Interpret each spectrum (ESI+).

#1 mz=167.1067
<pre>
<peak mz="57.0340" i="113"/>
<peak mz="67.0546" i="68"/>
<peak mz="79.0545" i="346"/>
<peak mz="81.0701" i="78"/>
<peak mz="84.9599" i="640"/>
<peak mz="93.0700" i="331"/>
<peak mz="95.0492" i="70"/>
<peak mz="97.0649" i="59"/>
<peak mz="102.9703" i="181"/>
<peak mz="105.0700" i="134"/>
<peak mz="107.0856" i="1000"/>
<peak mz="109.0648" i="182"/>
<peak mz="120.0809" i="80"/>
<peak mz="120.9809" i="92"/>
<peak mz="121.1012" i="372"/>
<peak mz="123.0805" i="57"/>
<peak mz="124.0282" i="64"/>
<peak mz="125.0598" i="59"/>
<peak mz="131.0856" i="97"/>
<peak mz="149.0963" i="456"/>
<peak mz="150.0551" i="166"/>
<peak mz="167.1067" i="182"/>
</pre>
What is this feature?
Ion formula C10H15O2+; adduct and structure open. RT 2.1 min.
Fragment ions: 57.0340 C3H5O+ loss of C7H10O; 67.0546 C5H7+ loss of C5H8O2; 79.0545 C6H7+ loss of C4H8O2; 81.0701 C6H9+ loss of C4H6O2; 93.0700 C7H9+ loss of C3H6O2; 95.0492 C6H7O+ loss of C4H8O; 97.0649 C6H9O+ loss of C4H6O; 105.0700 C8H9+ loss of C2H6O2; 107.0856 C8H11+ loss of C2H4O2; 109.0648 C7H9O+ loss of C3H6O; 121.1012 C9H13+ loss of CH2O2; 123.0805 C8H11O+ loss of C2H4O; 125.0598 C7H9O2+ loss of C3H6; 131.0856 C10H11+ loss of 2 H2O; 149.0963 C10H13O+ loss of H2O; 167.1067 C10H15O2+ precursor

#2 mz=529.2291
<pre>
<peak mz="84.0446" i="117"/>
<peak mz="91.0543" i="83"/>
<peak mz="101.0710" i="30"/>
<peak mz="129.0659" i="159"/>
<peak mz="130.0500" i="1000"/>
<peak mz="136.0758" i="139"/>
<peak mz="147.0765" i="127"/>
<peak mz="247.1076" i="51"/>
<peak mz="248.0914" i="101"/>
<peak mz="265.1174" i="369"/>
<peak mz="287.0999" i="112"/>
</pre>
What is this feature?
Ion formula C26H33N4O8+; adduct and structure open. Likely class: Carboxylic acids and derivatives. RT 1.8 min.
Possible structures for C13H16N2O4 [2M+H]+ (probability): Phenylacetylglutamine, NC(=O)CCC(NC(=O)Cc1ccccc1)C(=O)O, p=0.30; none of these, p=0.70
Fragment ions: 84.0446 C4H6NO+; 91.0543 C7H7+; 129.0659 C5H9N2O2+; 130.0500 C5H8NO3+; 136.0758 C8H10NO+; 147.0765 C5H11N2O3+; 247.1076 C13H15N2O3+; 248.0914 C13H14NO4+; 265.1174 C13H17N2O4+; 287.0999 C10H15N4O6+

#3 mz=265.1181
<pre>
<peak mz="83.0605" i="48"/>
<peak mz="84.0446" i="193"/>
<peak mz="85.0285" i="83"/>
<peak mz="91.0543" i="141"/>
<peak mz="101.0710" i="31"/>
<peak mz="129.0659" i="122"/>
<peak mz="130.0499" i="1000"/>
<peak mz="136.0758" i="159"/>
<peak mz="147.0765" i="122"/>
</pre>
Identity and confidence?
Phenylacetylglutamine, C13H16N2O4, [M+H]+, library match (level 2). SMILES NC(=O)CCC(NC(=O)Cc1ccccc1)C(=O)O. Belongs to Organic acids and derivatives / Carboxylic acids and derivatives. RT 1.8 min.
Fragment ions: 83.0605 C4H7N2+ loss of C9H10O4; 84.0446 C4H6NO+ loss of C9H11NO3; 91.0543 C7H7+ benzyl/tropylium; 101.0710 C4H9N2O+ loss of C9H8O3; 129.0659 C5H9N2O2+ loss of C8H8O2; 130.0499 C5H8NO3+ from *C(CCC(N)=O)C(=O)O; 136.0758 C8H10NO+ from *NC(=O)Cc1ccccc1; 147.0765 C5H11N2O3+ from *NC(CCC(N)=O)C(=O)O

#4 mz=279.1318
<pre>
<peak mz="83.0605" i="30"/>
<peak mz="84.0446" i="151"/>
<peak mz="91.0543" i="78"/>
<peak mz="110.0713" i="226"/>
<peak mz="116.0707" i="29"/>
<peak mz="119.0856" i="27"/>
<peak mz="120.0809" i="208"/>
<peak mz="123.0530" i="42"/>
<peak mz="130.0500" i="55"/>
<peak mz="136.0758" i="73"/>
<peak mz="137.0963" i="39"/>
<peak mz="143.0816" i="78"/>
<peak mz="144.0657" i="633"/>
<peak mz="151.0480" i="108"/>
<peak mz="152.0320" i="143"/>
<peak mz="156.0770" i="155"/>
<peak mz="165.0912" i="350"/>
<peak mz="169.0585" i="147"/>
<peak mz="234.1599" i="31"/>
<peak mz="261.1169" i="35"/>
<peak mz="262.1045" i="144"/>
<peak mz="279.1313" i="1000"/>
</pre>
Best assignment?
C12H20N2NaO4+; most likely C12H20N2O4 as [M+Na]+. No structure assigned. Likely class: Carboxylic acids and derivatives. RT 2.2 min.
Fragment ions: 83.0605 C4H7N2+ loss of C8H13NaO4; 84.0446 C4H6NO+ loss of C8H14NNaO3; 91.0543 C7H7+ loss of C5H13N2NaO4; 116.0707 C5H10NO2+ loss of C7H10NNaO2; 119.0856 C9H11+ loss of C3H9N2NaO4; 120.0809 C8H10N+ loss of C4H10NNaO4; 123.0530 C4H8N2NaO+ loss of C8H12O3; 130.0500 C5H8NO3+ loss of C7H12NNaO; 136.0758 C8H10NO+ loss of C4H10NNaO3; 137.0963 C9H13O+ loss of C3H7N2NaO3; 143.0816 C6H11N2O2+ loss of C6H9NaO2; 144.0657 C6H10NO3+ loss of C6H10NNaO; 151.0480 C5H8N2NaO2+ loss of C7H12O2; 152.0320 C5H7NNaO3+ loss of C7H13NO; 165.0912 C10H13O2+ loss of C2H7N2NaO2; 169.0585 C5H10N2NaO3+ loss of C7H10O; 262.1045 C12H17NNaO4+ loss of NH3; 279.1313 C12H20N2NaO4+ precursor

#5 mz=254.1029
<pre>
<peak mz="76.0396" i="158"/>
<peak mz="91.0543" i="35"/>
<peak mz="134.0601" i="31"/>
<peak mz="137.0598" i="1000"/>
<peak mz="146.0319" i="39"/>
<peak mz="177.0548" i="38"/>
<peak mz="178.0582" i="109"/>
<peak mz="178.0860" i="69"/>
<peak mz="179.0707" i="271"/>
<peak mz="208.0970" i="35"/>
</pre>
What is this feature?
C12H16NO5+; most likely C12H15NO5 as [M+H]+. No structure assigned. Likely class: Carboxylic acids and derivatives. RT 1.8 min.
Possible structures for C12H15NO5 [M+H]+ (probability): 2-[3-(4-hydroxy-3-methoxyphenyl)propanoylamino]acetic acid, COc1cc(CCC(=O)NCC(=O)O)ccc1O (in silico), p=0.15; none of these, p=0.85
Fragment ions: 76.0396 C2H6NO2+ loss of C10H10O3; 137.0598 C8H9O2+ loss of C4H7NO3; 178.0860 C10H12NO2+ loss of C2H4O3; 179.0707 C10H11O3+ loss of C2H5NO2

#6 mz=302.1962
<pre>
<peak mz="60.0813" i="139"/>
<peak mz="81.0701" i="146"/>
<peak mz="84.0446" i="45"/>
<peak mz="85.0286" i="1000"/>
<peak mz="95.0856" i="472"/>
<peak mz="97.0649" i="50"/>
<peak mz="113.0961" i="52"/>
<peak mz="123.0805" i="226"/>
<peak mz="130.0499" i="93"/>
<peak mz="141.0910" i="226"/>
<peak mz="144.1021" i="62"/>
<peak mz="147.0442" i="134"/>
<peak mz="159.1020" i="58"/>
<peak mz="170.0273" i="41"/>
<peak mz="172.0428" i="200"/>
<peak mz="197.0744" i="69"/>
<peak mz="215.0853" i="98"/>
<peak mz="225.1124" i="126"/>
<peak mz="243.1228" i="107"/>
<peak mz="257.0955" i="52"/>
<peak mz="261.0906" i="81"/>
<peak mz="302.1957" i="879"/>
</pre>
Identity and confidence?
Level 3: CAR 8:1;O | C15H27NO5 | [M+H]+. RT 1.8 min.
Fragment ions: 60.0813 C3H10N+; 81.0701 C6H9+; 84.0446 C4H6NO+; 85.0286 C4H5O2+; 95.0856 C7H11+; 97.0649 C6H9O+; 113.0961 C7H13O+ loss of C8H15NO4; 123.0805 C8H11O+ loss of C7H17NO4; 130.0499 C5H8NO3+ loss of C10H20O2; 141.0910 C8H13O2+ loss of C7H15NO3; 144.1021 C7H14NO2+ loss of C8H14O3; 147.0442 C9H7O2+ loss of C6H21NO3; 159.1020 C8H15O3+ loss of C7H13NO2; 225.1124 C12H17O4+ loss of C3H11NO; 243.1228 C12H19O5+ loss of C3H9N; 302.1957 C15H28NO5+ precursor

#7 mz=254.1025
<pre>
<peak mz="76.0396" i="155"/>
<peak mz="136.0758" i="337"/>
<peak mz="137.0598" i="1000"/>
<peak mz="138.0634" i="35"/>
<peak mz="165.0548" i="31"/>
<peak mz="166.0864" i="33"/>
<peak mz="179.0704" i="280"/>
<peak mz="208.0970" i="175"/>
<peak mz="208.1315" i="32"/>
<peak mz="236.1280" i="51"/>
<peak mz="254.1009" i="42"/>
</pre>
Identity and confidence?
C12H16NO5+; most likely C12H15NO5 as [M+H]+. No structure assigned. Likely class: Carboxylic acids and derivatives. RT 1.5 min.
Fragment ions: 76.0396 C2H6NO2+ loss of C10H10O3; 136.0758 C8H10NO+ loss of C4H6O4; 137.0598 C8H9O2+ loss of C4H7NO3; 179.0704 C10H11O3+ loss of C2H5NO2; 208.0970 C11H14NO3+ loss of CH2O2; 254.1009 C12H16NO5+ precursor

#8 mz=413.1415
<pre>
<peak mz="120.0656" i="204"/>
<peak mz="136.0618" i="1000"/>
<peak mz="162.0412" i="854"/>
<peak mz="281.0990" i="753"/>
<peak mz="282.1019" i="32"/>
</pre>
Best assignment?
Neutral formula C15H20N6O8 ([M+H]+); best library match N6-Threonylcarbamoyladenosine, SMILES CC(O)C(NC(=O)Nc1ncnc2c1ncn2C1OC(CO)C(O)C1O)C(=O)O. (Nucleosides, nucleotides, and analogues > Purine nucleosides). RT 1.7 min.
Fragment ions: 120.0656 C4H10NO3+ from *NC(C(=O)O)C(C)O; 136.0618 C5H6N5+ protonated adenine; 162.0412 C6H4N5O+; 281.0990 C10H13N6O4+ from *n1cnc2c(NC(=O)NC(C(=O)O)C(C)O)ncnc21

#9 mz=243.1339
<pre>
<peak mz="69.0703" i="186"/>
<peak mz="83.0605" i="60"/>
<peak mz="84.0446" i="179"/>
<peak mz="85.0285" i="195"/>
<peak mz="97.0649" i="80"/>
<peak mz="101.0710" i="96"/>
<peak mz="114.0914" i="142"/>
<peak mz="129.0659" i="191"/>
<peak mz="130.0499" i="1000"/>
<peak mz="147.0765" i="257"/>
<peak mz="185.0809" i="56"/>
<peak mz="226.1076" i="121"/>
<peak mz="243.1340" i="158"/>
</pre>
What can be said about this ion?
C11H19N2O4+; most likely C11H18N2O4 as [M+H]+. No structure assigned. Likely class: Carboxylic acids and derivatives. RT 1.5 min.
Fragment ions: 69.0703 C5H9+ loss of C6H10N2O4; 83.0605 C4H7N2+ loss of C7H12O4; 84.0446 C4H6NO+ loss of C7H13NO3; 85.0285 C4H5O2+ loss of C7H14N2O2; 97.0649 C6H9O+ loss of C5H10N2O3; 101.0710 C4H9N2O+ loss of C7H10O3; 114.0914 C6H12NO+ loss of C5H7NO3; 129.0659 C5H9N2O2+ loss of C6H10O2; 130.0499 C5H8NO3+ loss of C6H11NO; 147.0765 C5H11N2O3+ loss of C6H8O; 185.0809 C9H13O4+ loss of C2H6N2; 226.1076 C11H16NO4+ loss of NH3; 243.1340 C11H19N2O4+ precursor

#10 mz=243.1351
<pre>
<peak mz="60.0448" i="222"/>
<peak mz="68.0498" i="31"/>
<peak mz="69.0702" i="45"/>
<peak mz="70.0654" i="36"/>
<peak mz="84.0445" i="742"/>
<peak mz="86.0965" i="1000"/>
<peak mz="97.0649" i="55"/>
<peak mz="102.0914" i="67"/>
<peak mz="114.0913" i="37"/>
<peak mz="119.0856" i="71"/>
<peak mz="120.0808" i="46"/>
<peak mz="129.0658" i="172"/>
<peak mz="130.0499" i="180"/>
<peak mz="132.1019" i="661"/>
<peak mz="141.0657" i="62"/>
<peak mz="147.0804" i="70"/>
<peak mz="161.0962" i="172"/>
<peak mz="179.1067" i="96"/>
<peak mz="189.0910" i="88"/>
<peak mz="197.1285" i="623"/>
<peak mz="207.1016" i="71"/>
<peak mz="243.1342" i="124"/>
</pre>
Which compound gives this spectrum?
Ion formula C11H19N2O4+; adduct and structure open. Likely class: Carboxylic acids and derivatives. RT 1.9 min.
Fragment ions: 60.0448 C2H6NO+ loss of C9H13NO3; 69.0702 C5H9+ loss of C6H10N2O4; 84.0445 C4H6NO+ loss of C7H13NO3; 86.0965 C5H12N+ loss of C6H7NO4; 97.0649 C6H9O+ loss of C5H10N2O3; 102.0914 C5H12NO+ loss of C6H7NO3; 119.0856 C9H11+ loss of C2H8N2O4; 120.0808 C8H10N+ loss of C3H9NO4; 129.0658 C5H9N2O2+ loss of C6H10O2; 130.0499 C5H8NO3+ loss of C6H11NO; 132.1019 C6H14NO2+ loss of C5H5NO2; 141.0657 C6H9N2O2+ loss of C5H10O2; 147.0804 C10H11O+ loss of CH8N2O3; 197.1285 C10H17N2O2+ loss of CH2O2; 243.1342 C11H19N2O4+ precursor

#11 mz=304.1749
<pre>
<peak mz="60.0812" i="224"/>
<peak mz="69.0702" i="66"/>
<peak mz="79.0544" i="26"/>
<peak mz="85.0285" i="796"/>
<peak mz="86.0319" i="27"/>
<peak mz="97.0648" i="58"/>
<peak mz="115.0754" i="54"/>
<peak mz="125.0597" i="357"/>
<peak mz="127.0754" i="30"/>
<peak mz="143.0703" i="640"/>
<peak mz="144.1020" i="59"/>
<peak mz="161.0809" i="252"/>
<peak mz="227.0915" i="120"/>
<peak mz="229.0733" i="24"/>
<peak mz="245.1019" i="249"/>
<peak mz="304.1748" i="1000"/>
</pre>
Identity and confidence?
[M+H]+ of CAR 7:1;O2, C14H25NO6 (rule-based lipid annotation). RT 1.5 min.
Fragment ions: 60.0812 C3H10N+; 69.0702 C5H9+; 85.0285 C4H5O2+; 97.0648 C6H9O+; 115.0754 C6H11O2+ loss of C8H15NO4; 125.0597 C7H9O2+ loss of C7H17NO4; 143.0703 C7H11O3+ loss of C7H15NO3; 144.1020 C7H14NO2+ loss of C7H12O4; 161.0809 C7H13O4+ loss of C7H13NO2; 227.0915 C11H15O5+ loss of C3H11NO; 245.1019 C11H17O6+ loss of C3H9N; 304.1748 C14H26NO6+ precursor

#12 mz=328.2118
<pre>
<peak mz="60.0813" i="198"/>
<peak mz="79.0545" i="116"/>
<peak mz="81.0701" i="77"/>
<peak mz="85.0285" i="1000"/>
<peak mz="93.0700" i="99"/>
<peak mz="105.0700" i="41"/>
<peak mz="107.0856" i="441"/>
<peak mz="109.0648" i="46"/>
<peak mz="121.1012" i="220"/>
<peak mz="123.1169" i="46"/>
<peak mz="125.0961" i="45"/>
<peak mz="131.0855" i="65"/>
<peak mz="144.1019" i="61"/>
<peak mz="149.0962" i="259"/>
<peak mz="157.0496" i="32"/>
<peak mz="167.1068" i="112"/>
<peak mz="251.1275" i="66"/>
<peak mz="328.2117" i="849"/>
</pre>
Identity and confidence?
CAR 10:2;O, C17H29NO5, [M+H]+; acylcarnitine by its class-specific fragments. RT 2.3 min.
Fragment ions: 60.0813 C3H10N+; 79.0545 C6H7+; 81.0701 C6H9+; 85.0285 C4H5O2+; 93.0700 C7H9+; 105.0700 C8H9+; 107.0856 C8H11+; 109.0648 C7H9O+; 121.1012 C9H13+; 123.1169 C9H15+; 125.0961 C8H13O+; 131.0855 C10H11+ loss of C7H19NO5; 144.1019 C7H14NO2+ loss of C10H16O3; 149.0962 C10H13O+ loss of C7H17NO4; 167.1068 C10H15O2+ loss of C7H15NO3; 251.1275 C14H19O4+ loss of C3H11NO; 328.2117 C17H30NO5+ precursor

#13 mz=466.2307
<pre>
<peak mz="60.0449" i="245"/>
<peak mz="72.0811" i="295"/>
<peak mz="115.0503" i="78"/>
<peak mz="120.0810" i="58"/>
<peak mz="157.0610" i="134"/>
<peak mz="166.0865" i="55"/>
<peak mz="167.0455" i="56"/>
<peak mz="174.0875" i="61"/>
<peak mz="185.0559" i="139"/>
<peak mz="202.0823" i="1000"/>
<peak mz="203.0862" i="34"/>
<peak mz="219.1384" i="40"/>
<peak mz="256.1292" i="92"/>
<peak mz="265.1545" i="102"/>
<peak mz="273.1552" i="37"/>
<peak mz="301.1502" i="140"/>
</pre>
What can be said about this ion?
C21H32N5O7+; most likely C21H31N5O7 as [M+H]+. No structure assigned. Likely class: Polypeptides. RT 2.2 min.
Possible structures for C21H31N5O7 [M+H]+ (probability): CC(C)C(NC(=O)C(CC(N)=O)NC(=O)C(N)CO)C(=O)NC(Cc1ccccc1)C(=O)O (in silico), p=0.22; none of these, p=0.78
Fragment ions: 60.0449 C2H6NO+; 72.0811 C4H10N+; 115.0503 C4H7N2O2+; 120.0810 C8H10N+; 157.0610 C6H9N2O3+; 166.0865 C9H12NO2+; 167.0455 C7H7N2O3+; 174.0875 C6H12N3O3+; 185.0559 C7H9N2O4+; 202.0823 C7H12N3O4+; 256.1292 C11H18N3O4+; 265.1545 C14H21N2O3+; 301.1502 C12H21N4O5+ loss of C9H11NO2

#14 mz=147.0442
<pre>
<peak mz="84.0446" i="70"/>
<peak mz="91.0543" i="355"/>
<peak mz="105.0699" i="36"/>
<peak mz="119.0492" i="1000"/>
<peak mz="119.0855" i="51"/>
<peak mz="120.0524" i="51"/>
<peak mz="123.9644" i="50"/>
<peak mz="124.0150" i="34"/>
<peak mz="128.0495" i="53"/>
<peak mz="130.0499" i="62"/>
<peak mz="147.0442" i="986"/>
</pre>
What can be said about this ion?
Ion formula C9H7O2+; adduct and structure open. RT 1.9 min.
Fragment ions: 91.0543 C7H7+ loss of C2O2; 119.0492 C8H7O+ loss of CO; 147.0442 C9H7O2+ precursor

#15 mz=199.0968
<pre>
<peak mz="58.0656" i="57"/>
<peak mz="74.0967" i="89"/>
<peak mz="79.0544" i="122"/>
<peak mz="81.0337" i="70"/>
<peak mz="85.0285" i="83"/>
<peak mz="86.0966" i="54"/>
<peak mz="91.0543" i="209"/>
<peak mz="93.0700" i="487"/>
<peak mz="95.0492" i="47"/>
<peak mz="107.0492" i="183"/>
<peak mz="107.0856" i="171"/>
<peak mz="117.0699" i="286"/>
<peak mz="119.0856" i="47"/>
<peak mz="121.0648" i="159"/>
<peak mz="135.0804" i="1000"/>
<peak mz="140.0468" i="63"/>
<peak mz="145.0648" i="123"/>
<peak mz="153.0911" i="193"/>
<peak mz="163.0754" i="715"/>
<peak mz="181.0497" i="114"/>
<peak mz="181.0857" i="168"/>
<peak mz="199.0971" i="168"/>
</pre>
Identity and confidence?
Ion formula C10H15O4+; adduct and structure open. RT 1.9 min.
Fragment ions: 79.0544 C6H7+ loss of C4H8O4; 81.0337 C5H5O+ loss of C5H10O3; 85.0285 C4H5O2+ loss of C6H10O2; 91.0543 C7H7+ loss of C3H8O4; 93.0700 C7H9+ loss of C3H6O4; 95.0492 C6H7O+ loss of C4H8O3; 107.0492 C7H7O+ loss of C3H8O3; 107.0856 C8H11+ loss of C2H4O4; 117.0699 C9H9+ loss of CH6O4; 119.0856 C9H11+ loss of CH4O4; 121.0648 C8H9O+ loss of C2H6O3; 135.0804 C9H11O+ loss of CH2O2 + H2O; 145.0648 C10H9O+ loss of 3 H2O; 153.0911 C9H13O2+ loss of CH2O2; 163.0754 C10H11O2+ loss of 2 H2O; 181.0857 C10H13O3+ loss of H2O; 199.0971 C10H15O4+ precursor

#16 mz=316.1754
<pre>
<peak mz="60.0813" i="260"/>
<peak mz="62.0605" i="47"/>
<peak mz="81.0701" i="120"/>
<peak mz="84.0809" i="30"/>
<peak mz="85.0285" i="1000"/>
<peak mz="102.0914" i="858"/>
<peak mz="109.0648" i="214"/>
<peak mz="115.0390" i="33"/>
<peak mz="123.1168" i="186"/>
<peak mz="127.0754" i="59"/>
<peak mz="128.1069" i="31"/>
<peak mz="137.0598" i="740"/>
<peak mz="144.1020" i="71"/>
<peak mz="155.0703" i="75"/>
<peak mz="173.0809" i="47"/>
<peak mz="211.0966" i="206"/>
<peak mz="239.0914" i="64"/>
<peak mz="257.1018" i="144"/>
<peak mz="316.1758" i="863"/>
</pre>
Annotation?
[M+H]+ of CAR 8:2;O2, C15H25NO6 (rule-based lipid annotation). The places of the oxygens and of any double bond are not determined. RT 1.8 min.
Fragment ions: 60.0813 C3H10N+; 62.0605 C2H8NO+; 81.0701 C6H9+; 85.0285 C4H5O2+; 102.0914 C5H12NO+; 109.0648 C7H9O+; 123.1168 C9H15+ loss of C6H11NO6; 127.0754 C7H11O2+ loss of C8H15NO4; 137.0598 C8H9O2+ loss of C7H17NO4; 144.1020 C7H14NO2+ loss of C8H12O4; 155.0703 C8H11O3+ loss of C7H15NO3; 173.0809 C8H13O4+ loss of C7H13NO2; 211.0966 C11H15O4+ loss of C4H11NO2; 239.0914 C12H15O5+ loss of C3H11NO; 257.1018 C12H17O6+ loss of C3H9N; 316.1758 C15H26NO6+ precursor

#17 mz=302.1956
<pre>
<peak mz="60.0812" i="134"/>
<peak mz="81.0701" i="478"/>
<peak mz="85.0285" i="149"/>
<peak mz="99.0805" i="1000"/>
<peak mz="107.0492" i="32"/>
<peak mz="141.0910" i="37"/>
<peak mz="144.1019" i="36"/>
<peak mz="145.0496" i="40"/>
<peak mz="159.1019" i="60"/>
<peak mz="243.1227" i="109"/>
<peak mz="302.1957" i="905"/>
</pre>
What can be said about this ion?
C15H28NO5+; most likely C15H27NO5 as [M+H]+. No structure assigned. RT 2.1 min.
Possible structures for C15H27NO5 [M+H]+ (probability): CC1CCCC(CC(=O)OC(CC(=O)[O-])C[N+](C)(C)C)O1 (in silico), p=0.12; CCC1CCC(CC(=O)OC(CC(=O)[O-])C[N+](C)(C)C)O1 (in silico), p=0.03; none of these, p=0.85
Fragment ions: 60.0812 C3H10N+; 81.0701 C6H9+; 85.0285 C4H5O2+; 99.0805 C6H11O+; 159.1019 C8H15O3+ loss of C7H13NO2; 243.1227 C12H19O5+ loss of C3H9N; 302.1957 C15H28NO5+ precursor

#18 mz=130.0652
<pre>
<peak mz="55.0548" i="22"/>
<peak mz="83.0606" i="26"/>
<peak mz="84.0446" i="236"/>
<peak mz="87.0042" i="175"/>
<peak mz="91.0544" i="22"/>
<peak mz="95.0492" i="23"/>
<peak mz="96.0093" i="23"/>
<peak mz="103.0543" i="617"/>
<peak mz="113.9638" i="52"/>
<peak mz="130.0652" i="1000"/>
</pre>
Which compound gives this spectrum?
Ion formula C9H8N+; adduct and structure open. This ion alone may not settle the call. RT 2.2 min.
Fragment ions: 103.0543 C8H7+ loss of HCN

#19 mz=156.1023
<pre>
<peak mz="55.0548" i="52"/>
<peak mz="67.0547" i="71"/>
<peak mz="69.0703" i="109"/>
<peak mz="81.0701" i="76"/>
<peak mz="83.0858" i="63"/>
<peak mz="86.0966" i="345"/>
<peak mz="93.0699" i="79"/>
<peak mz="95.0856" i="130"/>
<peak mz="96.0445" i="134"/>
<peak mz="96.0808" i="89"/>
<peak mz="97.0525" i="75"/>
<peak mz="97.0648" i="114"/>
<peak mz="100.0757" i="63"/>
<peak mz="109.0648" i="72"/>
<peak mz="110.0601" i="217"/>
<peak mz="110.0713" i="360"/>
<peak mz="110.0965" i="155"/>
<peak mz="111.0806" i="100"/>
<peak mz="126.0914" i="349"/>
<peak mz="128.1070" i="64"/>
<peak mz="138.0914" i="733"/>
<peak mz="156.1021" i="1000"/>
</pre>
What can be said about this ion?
Ion formula C8H14NO2+; adduct and structure open. RT 1.5 min.
Fragment ions: 55.0548 C4H7+ loss of C4H7NO2; 67.0547 C5H7+ loss of C3H7NO2; 69.0703 C5H9+ loss of C3H5NO2; 81.0701 C6H9+ loss of C2H5NO2; 83.0858 C6H11+ loss of C2H3NO2; 86.0966 C5H12N+ loss of C3H2O2; 93.0699 C7H9+ loss of CH5NO2; 95.0856 C7H11+ loss of CH3NO2; 96.0445 C5H6NO+ loss of C3H8O; 96.0808 C6H10N+ loss of C2H4O2; 97.0648 C6H9O+ loss of C2H5NO; 100.0757 C5H10NO+ loss of C3H4O; 109.0648 C7H9O+ loss of CH5NO; 110.0601 C6H8NO+ loss of C2H6O; 110.0965 C7H12N+ loss of CH2O2; 111.0806 C7H11O+ loss of CH3NO; 126.0914 C7H12NO+ loss of CH2O; 128.1070 C7H14NO+ loss of CO; 138.0914 C8H12NO+ loss of H2O; 156.1021 C8H14NO2+ precursor

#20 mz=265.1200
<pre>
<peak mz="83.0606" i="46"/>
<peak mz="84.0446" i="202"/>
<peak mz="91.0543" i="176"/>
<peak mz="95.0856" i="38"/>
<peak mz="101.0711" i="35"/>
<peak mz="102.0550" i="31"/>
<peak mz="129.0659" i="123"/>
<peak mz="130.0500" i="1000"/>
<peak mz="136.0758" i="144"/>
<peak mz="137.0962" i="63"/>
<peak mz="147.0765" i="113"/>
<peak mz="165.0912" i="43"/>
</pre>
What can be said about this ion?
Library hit: Phenylacetylglutamine; C13H16N2O4; [M+H]+; NC(=O)CCC(NC(=O)Cc1ccccc1)C(=O)O. Class: Organic acids and derivatives > Carboxylic acids and derivatives. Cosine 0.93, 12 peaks. RT 2.2 min.
Fragment ions: 83.0606 C4H7N2+ loss of C9H10O4; 84.0446 C4H6NO+ loss of C9H11NO3; 91.0543 C7H7+ benzyl/tropylium; 101.0711 C4H9N2O+ loss of C9H8O3; 102.0550 C4H8NO2+ loss of C9H9NO2; 129.0659 C5H9N2O2+ loss of C8H8O2; 130.0500 C5H8NO3+ from *C(CCC(N)=O)C(=O)O; 136.0758 C8H10NO+ from *NC(=O)Cc1ccccc1; 147.0765 C5H11N2O3+ from *NC(CCC(N)=O)C(=O)O

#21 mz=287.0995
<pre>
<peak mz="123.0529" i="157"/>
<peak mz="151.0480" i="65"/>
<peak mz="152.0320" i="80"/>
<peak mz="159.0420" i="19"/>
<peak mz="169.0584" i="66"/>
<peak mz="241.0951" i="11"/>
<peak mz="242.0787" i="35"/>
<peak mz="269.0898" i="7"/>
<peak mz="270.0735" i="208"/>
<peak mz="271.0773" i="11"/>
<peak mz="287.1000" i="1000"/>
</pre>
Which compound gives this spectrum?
Neutral formula C13H16N2O4 ([M+Na]+); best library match Phenylacetylglutamine, SMILES C(CC(N)=O)C(NC(=O)Cc1ccccc1)C(=O)O. (Carboxylic acids and derivatives). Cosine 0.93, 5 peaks. RT 1.7 min.
Fragment ions: 123.0529 C4H8N2NaO+ loss of C9H8O3; 151.0480 C5H8N2NaO2+ loss of C8H8O2; 152.0320 C5H7NNaO3+ loss of C8H9NO; 169.0584 C5H10N2NaO3+ loss of C8H6O; 270.0735 C13H13NNaO4+ loss of NH3; 287.1000 C13H16N2NaO4+ precursor

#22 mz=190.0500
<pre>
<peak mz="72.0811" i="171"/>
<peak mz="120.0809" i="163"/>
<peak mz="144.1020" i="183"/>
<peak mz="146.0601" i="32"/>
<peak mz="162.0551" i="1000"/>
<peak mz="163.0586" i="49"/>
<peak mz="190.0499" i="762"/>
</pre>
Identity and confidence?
C10H8NO3+; most likely C10H7NO3 as [M+H]+. No structure assigned. RT 1.5 min.
Possible structures for C10H7NO3 [M+H]+ (probability): Kynurenic acid, O=C(O)c1cc(=O)c2ccccc2[nH]1, p=0.30; 8-hydroxy-2-quinolinecarboxylic acid, O=C(O)c1ccc2cccc(O)c2n1, p=0.05; none of these, p=0.65
Fragment ions: 162.0551 C9H8NO2+ loss of CO; 190.0499 C10H8NO3+ precursor

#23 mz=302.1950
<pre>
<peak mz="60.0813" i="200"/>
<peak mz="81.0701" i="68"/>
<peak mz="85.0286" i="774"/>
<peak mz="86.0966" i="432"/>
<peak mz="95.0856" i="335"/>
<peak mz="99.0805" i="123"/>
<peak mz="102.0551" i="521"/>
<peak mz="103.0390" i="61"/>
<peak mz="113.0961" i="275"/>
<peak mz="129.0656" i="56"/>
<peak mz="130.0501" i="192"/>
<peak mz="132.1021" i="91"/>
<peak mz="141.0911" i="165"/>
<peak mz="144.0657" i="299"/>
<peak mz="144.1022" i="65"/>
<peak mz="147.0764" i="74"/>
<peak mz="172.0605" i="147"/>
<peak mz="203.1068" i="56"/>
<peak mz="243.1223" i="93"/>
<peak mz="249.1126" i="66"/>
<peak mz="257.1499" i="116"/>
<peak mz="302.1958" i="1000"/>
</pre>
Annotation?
[M+H]+ of CAR 8:1;O, C15H27NO5 (rule-based lipid annotation). RT 2.3 min.
Fragment ions: 60.0813 C3H10N+; 81.0701 C6H9+; 85.0286 C4H5O2+; 86.0966 C5H12N+; 95.0856 C7H11+; 99.0805 C6H11O+; 102.0551 C4H8NO2+; 103.0390 C4H7O3+ loss of C11H21NO2; 113.0961 C7H13O+ loss of C8H15NO4; 130.0501 C5H8NO3+ loss of C10H20O2; 132.1021 C6H14NO2+ loss of C9H14O3; 141.0911 C8H13O2+ loss of C7H15NO3; 144.0657 C6H10NO3+ loss of C9H18O2; 144.1022 C7H14NO2+ loss of C8H14O3; 172.0605 C7H10NO4+ loss of C8H18O; 203.1068 C13H15O2+ loss of C2H13NO3; 243.1223 C12H19O5+ loss of C3H9N; 302.1958 C15H28NO5+ precursor

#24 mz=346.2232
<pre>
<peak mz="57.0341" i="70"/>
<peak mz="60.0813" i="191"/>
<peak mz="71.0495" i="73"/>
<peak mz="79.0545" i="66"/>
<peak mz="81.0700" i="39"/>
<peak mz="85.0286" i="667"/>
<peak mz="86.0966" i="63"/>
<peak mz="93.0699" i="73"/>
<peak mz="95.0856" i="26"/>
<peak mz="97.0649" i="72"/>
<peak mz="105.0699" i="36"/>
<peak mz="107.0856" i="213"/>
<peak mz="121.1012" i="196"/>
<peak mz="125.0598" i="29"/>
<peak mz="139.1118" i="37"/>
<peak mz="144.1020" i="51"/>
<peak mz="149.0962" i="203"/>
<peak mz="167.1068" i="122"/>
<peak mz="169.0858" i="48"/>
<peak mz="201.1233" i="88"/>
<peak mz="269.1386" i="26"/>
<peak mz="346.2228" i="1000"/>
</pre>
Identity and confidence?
acylcarnitine; CAR 10:1;O2; C17H31NO6; [M+H]+. RT 1.8 min.
Fragment ions: 57.0341 C3H5O+; 60.0813 C3H10N+; 71.0495 C4H7O+; 79.0545 C6H7+; 81.0700 C6H9+; 85.0286 C4H5O2+; 86.0966 C5H12N+; 93.0699 C7H9+; 97.0649 C6H9O+; 105.0699 C8H9+; 107.0856 C8H11+; 121.1012 C9H13+; 125.0598 C7H9O2+; 139.1118 C9H15O+; 144.1020 C7H14NO2+; 149.0962 C10H13O+ loss of C7H19NO5; 167.1068 C10H15O2+ loss of C7H17NO4; 169.0858 C9H13O3+ loss of C8H19NO3; 346.2228 C17H32NO6+ precursor

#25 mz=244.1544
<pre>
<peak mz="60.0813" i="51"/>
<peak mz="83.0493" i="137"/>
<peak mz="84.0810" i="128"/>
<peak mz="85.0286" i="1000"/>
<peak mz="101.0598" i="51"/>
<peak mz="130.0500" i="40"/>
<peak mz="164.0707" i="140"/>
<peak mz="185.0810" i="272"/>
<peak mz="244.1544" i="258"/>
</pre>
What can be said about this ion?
C12H22NO4, seen as [M]+: CAR 5:1. Double-bond position and branching are not determined. Compound class: acylcarnitine. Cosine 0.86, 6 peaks. RT 1.4 min.
Fragment ions: 60.0813 C3H10N+ loss of C9H12O4; 83.0493 C5H7O+ loss of C7H15NO3; 85.0286 C4H5O2+ loss of C8H17NO2; 101.0598 C5H9O2+ loss of C7H13NO2; 185.0810 C9H13O4+ loss of C3H9N; 244.1544 C12H22NO4+ precursor

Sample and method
Source: Homo sapiens
Acquired on: Q Exactive
Material: urine
Clinical group: healthy
Extract: methanol
Method: C18 positive ESI, Q Exactive
Data set: Amerindians UrbanizationGradient
Repository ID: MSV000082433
